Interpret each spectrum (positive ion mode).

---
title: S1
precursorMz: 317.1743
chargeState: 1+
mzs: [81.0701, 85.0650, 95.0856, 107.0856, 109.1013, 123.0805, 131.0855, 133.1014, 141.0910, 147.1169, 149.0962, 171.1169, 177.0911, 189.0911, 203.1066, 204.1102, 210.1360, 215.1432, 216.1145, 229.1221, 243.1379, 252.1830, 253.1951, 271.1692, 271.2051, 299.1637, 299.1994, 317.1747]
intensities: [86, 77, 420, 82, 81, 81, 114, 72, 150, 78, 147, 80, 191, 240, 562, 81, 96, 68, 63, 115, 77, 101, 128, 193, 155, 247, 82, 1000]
annotation: ["C6H9+", "C5H9O+", "C7H11+", "C8H11+", "C8H13+", "C8H11O+", "C10H11+", "C10H13+", "C8H13O2+", "C11H15+", "C10H13O+", "C13H15+", "C11H13O2+", "C12H13O2+", "C13H15O2+", null, null, "C15H19O+", "C14H16O2+•", "C15H17O2+ loss of C4H8O2", "C16H19O2+ loss of C3H6O2", null, null, "C18H23O2+ loss of CH2O2", null, "C19H23O3+ loss of H2O", null, "C19H25O4+ precursor"]
-> The ion is C19H25O4+. Observed at 209 s.

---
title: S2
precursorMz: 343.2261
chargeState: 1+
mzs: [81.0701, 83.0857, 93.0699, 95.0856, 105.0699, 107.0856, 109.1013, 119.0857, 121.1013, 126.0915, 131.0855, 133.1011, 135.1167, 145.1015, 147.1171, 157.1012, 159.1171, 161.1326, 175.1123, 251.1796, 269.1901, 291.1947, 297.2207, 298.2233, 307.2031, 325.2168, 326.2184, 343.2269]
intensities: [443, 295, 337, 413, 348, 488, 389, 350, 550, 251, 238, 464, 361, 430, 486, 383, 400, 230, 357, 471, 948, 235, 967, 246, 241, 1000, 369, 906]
annotation: ["C6H9+", "C6H11+", "C7H9+", "C7H11+", "C8H9+", "C8H11+", "C8H13+", "C9H11+", null, null, "C10H11+", "C10H13+", "C10H15+", "C11H13+", "C11H15+", "C12H13+", "C12H15+", "C12H17+", "C12H15O+", "C19H23+ loss of C3H8O3", "C19H25O+ loss of C3H6O2", "C18H27O3+ loss of C4H4", "C21H29O+ loss of CH2O2", null, null, "C22H29O2+ loss of H2O", null, "C22H31O3+ precursor"]
-> The ion is C22H31O3+. Observed at 222 s.

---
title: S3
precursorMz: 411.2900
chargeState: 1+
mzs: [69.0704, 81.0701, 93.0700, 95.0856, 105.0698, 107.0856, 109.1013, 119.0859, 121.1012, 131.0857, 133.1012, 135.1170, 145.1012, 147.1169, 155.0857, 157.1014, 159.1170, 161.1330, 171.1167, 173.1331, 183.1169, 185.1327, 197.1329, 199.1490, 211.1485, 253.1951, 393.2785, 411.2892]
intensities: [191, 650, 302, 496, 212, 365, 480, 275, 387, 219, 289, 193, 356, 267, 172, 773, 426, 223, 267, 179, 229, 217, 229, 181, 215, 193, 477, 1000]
annotation: [null, "C6H9+", "C7H9+", "C7H11+", "C8H9+", "C8H11+", "C8H13+", "C9H11+", null, "C10H11+", "C10H13+", "C10H15+", "C11H13+", "C11H15+", "C12H11+", "C12H13+", "C12H15+", "C12H17+", "C13H15+", "C13H17+", "C14H15+", "C14H17+", "C15H17+", "C15H19+", "C16H19+", "C19H25+", "C27H37O2+ loss of H2O", "C27H39O3+ precursor"]
-> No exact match. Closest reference: Iloprost, CC#CCC(C)C(O)C=CC1C(O)CC2CC(=CCCCC(=O)O)CC21 ([M+H-H2O]+ 343.2268), shifted by +68.0626 (+C5H8). 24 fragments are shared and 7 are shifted. That gives C27H39O3+. The link is tentative. Observed at 223 s.

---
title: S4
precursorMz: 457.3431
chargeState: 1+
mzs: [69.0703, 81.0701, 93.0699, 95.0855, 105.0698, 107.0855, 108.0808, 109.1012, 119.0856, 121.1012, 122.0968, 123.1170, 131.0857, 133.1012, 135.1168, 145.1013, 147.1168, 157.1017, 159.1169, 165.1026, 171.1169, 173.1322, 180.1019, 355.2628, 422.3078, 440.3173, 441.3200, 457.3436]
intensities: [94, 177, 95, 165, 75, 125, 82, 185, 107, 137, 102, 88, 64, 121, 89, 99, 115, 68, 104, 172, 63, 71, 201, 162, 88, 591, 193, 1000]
annotation: ["C5H9+", "C6H9+", "C7H9+", "C7H11+", "C8H9+", "C8H11+", "C7H10N+", "C8H13+", "C9H11+", null, "C8H12N+", "C9H15+", "C10H11+", "C10H13+", "C10H15+", "C11H13+", "C11H15+", "C12H13+", "C12H15+", "C9H13N2O+", "C13H15+", "C13H17+", "C10H14NO2+", "C24H35O2+", "C28H40NO2+ loss of H2O + NH3", "C28H42NO3+ loss of NH3", null, "C28H45N2O3+ precursor"]
-> The ion is C28H45N2O3+. Observed at 225 s.

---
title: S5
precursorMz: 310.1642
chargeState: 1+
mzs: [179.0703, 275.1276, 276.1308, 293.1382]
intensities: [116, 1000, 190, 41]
annotation: ["C10H11O3+", "C16H19O4+ loss of H2O + NH3", null, "C16H21O5+ loss of NH3"]
-> Ion formula probably C16H24NO5+. Observed at 229 s.

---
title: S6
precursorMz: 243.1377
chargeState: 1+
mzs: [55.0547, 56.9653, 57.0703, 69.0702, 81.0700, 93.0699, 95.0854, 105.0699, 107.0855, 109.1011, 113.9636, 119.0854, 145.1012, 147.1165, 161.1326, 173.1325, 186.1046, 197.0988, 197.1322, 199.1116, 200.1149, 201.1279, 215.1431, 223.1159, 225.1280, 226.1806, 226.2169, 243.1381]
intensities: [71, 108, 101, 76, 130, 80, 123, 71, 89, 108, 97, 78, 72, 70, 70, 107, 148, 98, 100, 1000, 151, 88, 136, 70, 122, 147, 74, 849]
annotation: ["C4H7+", null, "C4H9+", "C5H9+", "C6H9+", "C7H9+", "C7H11+", "C8H9+", "C8H11+", "C8H13+", null, "C9H11+", "C11H13+ loss of C5H6O2", "C11H15+ loss of C5H4O2", "C12H17+ loss of C4H2O2", "C13H17+ loss of C3H2O2", "C13H14O+•", null, "C15H17+ loss of CH2O2", "C14H15O+ loss of C2H4O", null, "C14H17O+ loss of C2H2O", "C15H19O+ loss of CO", null, "C16H17O+ loss of H2O", null, null, "C16H19O2+ precursor"]
-> The ion is C16H19O2+. Observed at 229 s.

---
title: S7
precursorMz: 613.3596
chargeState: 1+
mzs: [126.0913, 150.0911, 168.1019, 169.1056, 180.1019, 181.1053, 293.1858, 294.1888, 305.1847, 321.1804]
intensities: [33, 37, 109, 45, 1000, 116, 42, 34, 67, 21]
annotation: [null, null, "C9H14NO2+", null, "C10H14NO2+", null, "C16H25N2O3+", null, "C17H25N2O3+", null]
-> The ion is C33H49N4O7+. Class: Tetrapyrroles and derivatives. Observed at 229 s.

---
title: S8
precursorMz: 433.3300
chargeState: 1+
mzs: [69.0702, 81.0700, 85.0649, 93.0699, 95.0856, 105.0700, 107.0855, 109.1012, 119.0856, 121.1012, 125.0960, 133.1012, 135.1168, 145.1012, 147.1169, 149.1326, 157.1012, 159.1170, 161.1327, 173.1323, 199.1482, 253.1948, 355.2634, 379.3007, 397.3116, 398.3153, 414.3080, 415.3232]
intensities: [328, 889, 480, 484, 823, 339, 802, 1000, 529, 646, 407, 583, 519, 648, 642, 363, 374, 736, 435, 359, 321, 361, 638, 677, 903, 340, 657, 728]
annotation: ["C5H9+", "C6H9+", "C5H9O+", "C7H9+", "C7H11+", "C8H9+", "C8H11+", "C8H13+", "C9H11+", null, "C8H13O+", "C10H13+", "C10H15+", "C11H13+", "C11H15+", "C11H17+", "C12H13+", "C12H15+", "C12H17+", "C13H17+", null, null, null, "C27H39O+ loss of 3 H2O", "C27H41O2+ loss of 2 H2O", null, null, "C27H43O3+ loss of H2O"]
-> Level 3: related to the [M+H-H2O]+ ion of Deoxycholic acid, CC(CCC(=O)O)C1CCC2C3CCC4CC(O)CCC4(C)C3CC(O)C12C, with +C3H6O (+58.0419 Da). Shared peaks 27, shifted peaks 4. Ion formula C27H45O4+. The scaffold is a hypothesis. Observed at 235 s.

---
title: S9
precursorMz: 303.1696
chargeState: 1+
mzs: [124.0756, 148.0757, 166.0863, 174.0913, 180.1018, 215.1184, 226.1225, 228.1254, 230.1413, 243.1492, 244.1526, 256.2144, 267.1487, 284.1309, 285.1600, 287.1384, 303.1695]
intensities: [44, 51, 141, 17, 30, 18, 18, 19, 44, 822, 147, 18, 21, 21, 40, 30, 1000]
annotation: ["C7H10NO+", "C9H10NO+", "C9H12NO2+", null, null, null, null, null, null, "C15H19N2O+ loss of C2H4O2", null, null, null, null, "C17H21N2O2+ loss of H2O", null, "C17H23N2O3+ precursor"]
-> The ion is C17H23N2O3+. Class: Tetrapyrroles and derivatives. Observed at 236 s.

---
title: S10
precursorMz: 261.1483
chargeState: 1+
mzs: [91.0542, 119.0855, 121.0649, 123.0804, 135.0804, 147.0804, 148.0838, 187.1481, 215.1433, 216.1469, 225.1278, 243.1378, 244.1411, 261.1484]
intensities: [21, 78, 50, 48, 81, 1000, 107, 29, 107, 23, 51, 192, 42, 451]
annotation: ["C7H7+", "C9H11+", null, "C8H11O+", null, "C10H11O+", null, "C14H19+ loss of C2H2O3", "C15H19O+ loss of CH2O2", null, null, "C16H19O2+ loss of H2O", null, "C16H21O3+ precursor"]
-> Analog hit: 5-Methylmellein | Cc1ccc(O)c2c1CC(C)OC2=O | [M+H]+ | delta +68.0626 | +C5H8. 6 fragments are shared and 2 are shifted. Likely C16H20O3, observed as [M+H]+. The scaffold is a hypothesis. Observed at 236 s.

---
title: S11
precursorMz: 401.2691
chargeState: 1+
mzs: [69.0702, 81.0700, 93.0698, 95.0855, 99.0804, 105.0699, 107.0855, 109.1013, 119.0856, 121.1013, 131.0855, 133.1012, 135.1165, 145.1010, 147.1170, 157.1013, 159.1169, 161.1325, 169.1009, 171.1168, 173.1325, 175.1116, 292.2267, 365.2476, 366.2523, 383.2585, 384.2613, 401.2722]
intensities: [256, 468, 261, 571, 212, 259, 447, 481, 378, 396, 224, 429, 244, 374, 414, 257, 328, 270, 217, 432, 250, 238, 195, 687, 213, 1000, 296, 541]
annotation: [null, "C6H9+", "C7H9+", "C7H11+", null, "C8H9+", "C8H11+", "C8H13+", "C9H11+", null, "C10H11+", "C10H13+", "C10H15+", "C11H13+", "C11H15+", "C12H13+", "C12H15+", "C12H17+", null, "C13H15+", "C13H17+", "C12H15O+", null, "C25H33O2+ loss of 2 H2O", null, "C25H35O3+ loss of H2O", null, "C25H37O4+ precursor"]
-> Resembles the [M+H]+ spectrum of 9-acetyl-17-hydroxy-10,14-dimethyl-20-oxahexacyclo[11.9.0.0<2,10>.0<4,9>.0<14, 19>.0<19,21>]docosane (CC(=O)C12CCCCC1CC1C3CC4OC45CC(O)CCC5(C)C3CCC12C, m/z 387.2894); the precursor differs by +O -H2. 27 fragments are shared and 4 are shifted. Likely C25H36O4, observed as [M+H]+. The scaffold is a hypothesis. Observed at 241 s.

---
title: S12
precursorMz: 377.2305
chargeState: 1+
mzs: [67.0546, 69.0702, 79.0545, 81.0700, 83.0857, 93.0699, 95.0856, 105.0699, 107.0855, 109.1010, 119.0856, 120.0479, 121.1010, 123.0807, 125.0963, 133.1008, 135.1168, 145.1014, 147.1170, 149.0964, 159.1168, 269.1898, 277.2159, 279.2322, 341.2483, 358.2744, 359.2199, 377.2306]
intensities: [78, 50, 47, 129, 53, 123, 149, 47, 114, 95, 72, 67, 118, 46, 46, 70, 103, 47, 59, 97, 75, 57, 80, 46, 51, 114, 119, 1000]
annotation: ["C5H7+", "C5H9+", "C6H7+", "C6H9+", "C6H11+", "C7H9+", "C7H11+", "C8H9+", "C8H11+", "C8H13+", "C9H11+", null, null, "C8H11O+", "C8H13O+", "C10H13+", "C10H15+", "C11H13+", "C11H15+", "C10H13O+", "C12H15+", "C19H25O+", "C18H29O2+", "C18H31O2+ loss of C4H2O3", null, null, "C22H31O4+ loss of H2O", "C22H33O5+ precursor"]
-> Likely formula C22H32O5 ([M+H]+, ion C22H33O5+). Observed at 242 s.

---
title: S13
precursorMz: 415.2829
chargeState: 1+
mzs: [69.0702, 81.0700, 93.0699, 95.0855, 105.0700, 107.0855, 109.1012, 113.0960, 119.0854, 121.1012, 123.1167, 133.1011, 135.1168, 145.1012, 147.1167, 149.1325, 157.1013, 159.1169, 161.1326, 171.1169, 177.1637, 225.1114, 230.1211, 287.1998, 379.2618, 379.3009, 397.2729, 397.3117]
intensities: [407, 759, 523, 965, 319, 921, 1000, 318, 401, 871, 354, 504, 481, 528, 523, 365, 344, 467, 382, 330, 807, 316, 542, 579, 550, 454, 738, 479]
annotation: ["C5H9+", "C6H9+", "C7H9+", "C7H11+", "C8H9+", "C8H11+", "C8H13+", "C7H13O+", "C9H11+", null, "C9H15+", "C10H13+", "C10H15+", "C11H13+", "C11H15+", "C11H17+", "C12H13+", "C12H15+", "C12H17+", "C13H15+", "C13H21+", "C12H17O4+", null, "C19H27O2+", "C26H35O2+ loss of 2 H2O", null, "C26H37O3+ loss of H2O", null]
-> The ion is C26H39O4+. Observed at 246 s.

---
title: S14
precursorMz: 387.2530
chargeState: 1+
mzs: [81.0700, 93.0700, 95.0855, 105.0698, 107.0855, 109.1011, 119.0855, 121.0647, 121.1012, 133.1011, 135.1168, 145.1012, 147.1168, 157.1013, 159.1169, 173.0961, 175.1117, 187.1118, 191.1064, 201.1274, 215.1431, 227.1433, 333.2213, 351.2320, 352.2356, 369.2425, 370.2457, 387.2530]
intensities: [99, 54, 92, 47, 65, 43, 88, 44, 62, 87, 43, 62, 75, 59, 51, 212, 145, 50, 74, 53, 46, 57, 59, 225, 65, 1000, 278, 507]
annotation: [null, null, "C7H11+", "C8H9+", "C8H11+", "C8H13+", "C9H11+", "C8H9O+", null, "C10H13+", "C10H15+", "C11H13+", "C11H15+", "C12H13+", "C12H15+", "C12H13O+", "C12H15O+", "C13H15O+", "C12H15O2+", "C14H17O+", "C15H19O+", "C16H19O+", "C24H29O+ loss of 3 H2O", "C24H31O2+ loss of 2 H2O", null, "C24H33O3+ loss of H2O", null, "C24H35O4+ precursor"]
-> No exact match. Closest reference: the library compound, CC(CCC(=O)O)C1CCC2C3CC(=O)C4CC(O)CCC4(C)C3CCC12C ([M+H-H2O]+ 373.2737), shifted by +13.9793 (+O -H2). (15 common, 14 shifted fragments) Ion formula C24H35O4+. Treat the relationship as a lead only. Observed at 247 s.

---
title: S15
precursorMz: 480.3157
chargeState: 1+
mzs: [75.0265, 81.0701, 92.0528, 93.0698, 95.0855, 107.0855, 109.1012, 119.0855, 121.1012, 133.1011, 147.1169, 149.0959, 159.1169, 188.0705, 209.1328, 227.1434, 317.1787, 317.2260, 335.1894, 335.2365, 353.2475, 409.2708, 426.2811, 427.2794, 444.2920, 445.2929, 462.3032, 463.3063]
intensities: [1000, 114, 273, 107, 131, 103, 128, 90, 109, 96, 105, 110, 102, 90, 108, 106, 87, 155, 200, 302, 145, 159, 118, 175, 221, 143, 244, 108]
annotation: ["C3H7S+", "C6H9+", "C3H10NS+", "C7H9+", "C7H11+", "C8H11+", "C8H13+", "C9H11+", null, "C10H13+", "C11H15+", null, "C12H15+", null, "C16H17+", "C16H19O+", null, "C24H29+", null, "C24H31O+", "C24H33O2+", null, null, null, "C27H42NO2S+ loss of 2 H2O", null, "C27H44NO3S+ loss of H2O", null]
-> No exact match. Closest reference: a known compound, CSCCNC1CCC2(C)C(C1)CC(O)C1C2CC(O)C2(C)C(C(C)CCC(=O)O)CCC12 ([M+H]+ 482.3299), shifted by -2.0157 (-H2). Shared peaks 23, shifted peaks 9. Likely C27H45NO4S, observed as [M+H]+. The link is tentative. Observed at 250 s.

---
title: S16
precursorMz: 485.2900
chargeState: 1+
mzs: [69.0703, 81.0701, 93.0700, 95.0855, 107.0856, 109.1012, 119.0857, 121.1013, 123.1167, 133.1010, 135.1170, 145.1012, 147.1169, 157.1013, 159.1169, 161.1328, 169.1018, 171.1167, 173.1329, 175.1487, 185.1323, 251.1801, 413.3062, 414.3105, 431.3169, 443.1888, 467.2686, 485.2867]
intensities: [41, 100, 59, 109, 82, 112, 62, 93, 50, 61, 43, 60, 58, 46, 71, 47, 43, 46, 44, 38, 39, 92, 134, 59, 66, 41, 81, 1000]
annotation: ["C5H9+", "C6H9+", "C7H9+", "C7H11+", "C8H11+", "C8H13+", "C9H11+", null, "C9H15+", "C10H13+", "C10H15+", "C11H13+", "C11H15+", "C12H13+", "C12H15+", "C12H17+", "C13H13+", "C13H15+", "C13H17+", "C13H19+", "C14H17+", "C19H23+", null, null, null, null, null, "C27H42NaO6+ precursor"]
-> Formula C27H42O6 ([M+Na]+), rings plus double bonds: 7. No structure assigned. Observed at 258 s.

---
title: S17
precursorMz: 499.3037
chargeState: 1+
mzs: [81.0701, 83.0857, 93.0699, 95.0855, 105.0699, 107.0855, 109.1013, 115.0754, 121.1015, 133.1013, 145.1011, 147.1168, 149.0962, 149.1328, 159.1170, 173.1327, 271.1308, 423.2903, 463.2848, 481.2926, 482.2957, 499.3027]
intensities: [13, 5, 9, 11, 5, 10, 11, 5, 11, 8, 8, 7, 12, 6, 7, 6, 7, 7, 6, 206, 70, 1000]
annotation: ["C6H9+", null, "C7H9+", "C7H11+", null, "C8H11+", "C8H13+", null, null, "C10H13+", null, null, "C10H13O+", null, null, null, null, null, null, "C28H42NaO5+ loss of H2O", null, "C28H44NaO6+ precursor"]
-> Likely formula C28H44O6 ([M+Na]+, ion C28H44NaO6+). Observed at 259 s.

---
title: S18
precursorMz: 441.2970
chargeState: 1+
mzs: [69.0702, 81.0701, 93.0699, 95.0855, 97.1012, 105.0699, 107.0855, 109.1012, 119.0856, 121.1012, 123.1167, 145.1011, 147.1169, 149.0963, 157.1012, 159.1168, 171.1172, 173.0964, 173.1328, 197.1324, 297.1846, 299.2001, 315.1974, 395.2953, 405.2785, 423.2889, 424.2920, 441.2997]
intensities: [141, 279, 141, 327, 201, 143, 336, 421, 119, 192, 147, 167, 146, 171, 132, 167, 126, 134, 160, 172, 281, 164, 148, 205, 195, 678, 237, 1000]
annotation: ["C5H9+", "C6H9+", "C7H9+", "C7H11+", "C7H13+", "C8H9+", "C8H11+", "C8H13+", "C9H11+", null, "C9H15+", "C11H13+", "C11H15+", "C10H13O+", "C12H13+", "C12H15+", "C13H15+", "C12H13O+", "C13H17+", "C15H17+", "C20H25O2+", "C20H27O2+", "C20H27O3+", "C27H39O2+ loss of CH2O2", "C28H37O2+ loss of 2 H2O", "C28H39O3+ loss of H2O", null, "C28H41O4+ precursor"]
-> The ion is C28H41O4+. Observed at 260 s.

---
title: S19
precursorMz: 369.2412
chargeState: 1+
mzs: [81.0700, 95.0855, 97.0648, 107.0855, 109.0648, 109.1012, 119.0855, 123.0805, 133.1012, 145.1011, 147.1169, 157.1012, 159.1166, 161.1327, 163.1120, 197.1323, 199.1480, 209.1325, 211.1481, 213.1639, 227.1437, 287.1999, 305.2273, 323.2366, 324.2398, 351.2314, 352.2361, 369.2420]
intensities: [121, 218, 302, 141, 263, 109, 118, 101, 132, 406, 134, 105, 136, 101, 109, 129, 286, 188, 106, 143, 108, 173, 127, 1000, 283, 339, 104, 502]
annotation: ["C6H9+", "C7H11+", "C6H9O+", "C8H11+", "C7H9O+", "C8H13+", "C9H11+", "C8H11O+", "C10H13+", "C11H13+", "C11H15+", "C12H13+", "C12H15+", "C12H17+", "C11H15O+", "C15H17+", "C15H19+", "C16H17+", "C16H19+", "C16H21+", "C16H19O+", "C19H27O2+ loss of C5H6O", "C23H29+ loss of CH2O2 + H2O", "C23H31O+ loss of CH2O2", null, "C24H31O2+ loss of H2O", null, "C24H33O3+ precursor"]
-> The ion is C24H33O3+. Class: Steroids and steroid derivatives. Observed at 264 s.
Possible structures for C24H34O4 [M+H-H2O]+ (probability): 3,12-Dioxochol-4-en-24-oic Acid, CC(CCC(=O)O)C1CCC2C3CCC4=CC(=O)CCC4(C)C3CC(=O)C12C, p=0.17; something else, p=0.83

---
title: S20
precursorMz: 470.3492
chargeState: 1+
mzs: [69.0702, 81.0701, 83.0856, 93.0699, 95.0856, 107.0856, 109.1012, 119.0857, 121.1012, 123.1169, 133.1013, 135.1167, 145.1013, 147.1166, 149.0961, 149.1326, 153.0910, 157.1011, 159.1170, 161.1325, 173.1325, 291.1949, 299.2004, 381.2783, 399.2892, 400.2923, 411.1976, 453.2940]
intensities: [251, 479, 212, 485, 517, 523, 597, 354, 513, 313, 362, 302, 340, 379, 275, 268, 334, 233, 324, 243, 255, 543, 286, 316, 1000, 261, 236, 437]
annotation: ["C5H9+", "C6H9+", "C6H11+", "C7H9+", "C7H11+", "C8H11+", "C8H13+", "C9H11+", null, "C9H15+", "C10H13+", "C10H15+", "C11H13+", "C11H15+", "C10H13O+", "C11H17+", "C9H13O2+", "C12H13+", "C12H15+", "C12H17+", "C13H17+", null, null, "C26H37O2+ loss of H11NO4", "C26H39O3+ loss of H9NO3", null, null, null]
-> Likely formula C26H44O6 ([M+NH4]+, ion C26H48NO6+). Observed at 280 s.

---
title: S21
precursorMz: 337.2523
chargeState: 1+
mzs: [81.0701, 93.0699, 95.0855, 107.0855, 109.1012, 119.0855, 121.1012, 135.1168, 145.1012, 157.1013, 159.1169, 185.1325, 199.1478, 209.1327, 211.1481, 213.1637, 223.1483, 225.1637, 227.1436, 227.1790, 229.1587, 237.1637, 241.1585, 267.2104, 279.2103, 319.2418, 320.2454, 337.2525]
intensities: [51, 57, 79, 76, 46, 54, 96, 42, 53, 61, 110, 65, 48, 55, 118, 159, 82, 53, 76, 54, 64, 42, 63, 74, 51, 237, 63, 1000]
annotation: ["C6H9+", "C7H9+", "C7H11+", "C8H11+", "C8H13+", "C9H11+", null, "C10H15+", "C11H13+", "C12H13+", "C12H15+", "C14H17+", "C15H19+", "C16H17+", "C16H19+", "C16H21+", "C17H19+", "C17H21+", "C16H19O+", "C17H23+", "C16H21O+", "C18H21+", "C17H21O+ loss of C7H12", "C20H27+ loss of C4H6O", "C21H27+ loss of C3H6O", "C24H31+ loss of H2O", null, "C24H33O+ precursor"]
-> The ion is C24H33O+. Observed at 299 s.

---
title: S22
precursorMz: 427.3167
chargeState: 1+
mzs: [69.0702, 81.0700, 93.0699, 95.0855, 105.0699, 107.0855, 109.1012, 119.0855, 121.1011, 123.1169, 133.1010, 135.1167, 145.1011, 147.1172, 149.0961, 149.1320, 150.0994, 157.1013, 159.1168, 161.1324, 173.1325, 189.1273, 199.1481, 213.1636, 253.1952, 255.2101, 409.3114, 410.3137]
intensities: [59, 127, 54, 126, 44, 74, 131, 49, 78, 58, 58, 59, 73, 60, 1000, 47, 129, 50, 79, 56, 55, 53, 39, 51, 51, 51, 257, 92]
annotation: ["C5H9+", "C6H9+", "C7H9+", "C7H11+", "C8H9+", "C8H11+", "C8H13+", "C9H11+", null, "C9H15+", "C10H13+", "C10H15+", "C11H13+", "C11H15+", "C10H13O+", "C11H17+", null, "C12H13+", "C12H15+", "C12H17+", "C13H17+", "C13H17O+", null, "C16H21+", "C19H25+", "C19H27+", "C28H41O2+ loss of H2O", null]
-> The ion is C28H43O3+. Observed at 305 s.

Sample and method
Sample origin: Rattus norvegicus
MS platform: Q Exactive
Preparation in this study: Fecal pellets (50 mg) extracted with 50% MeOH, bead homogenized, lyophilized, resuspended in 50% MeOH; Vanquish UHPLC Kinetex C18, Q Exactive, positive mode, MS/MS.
Material: feces
Title: ONR RatStudy
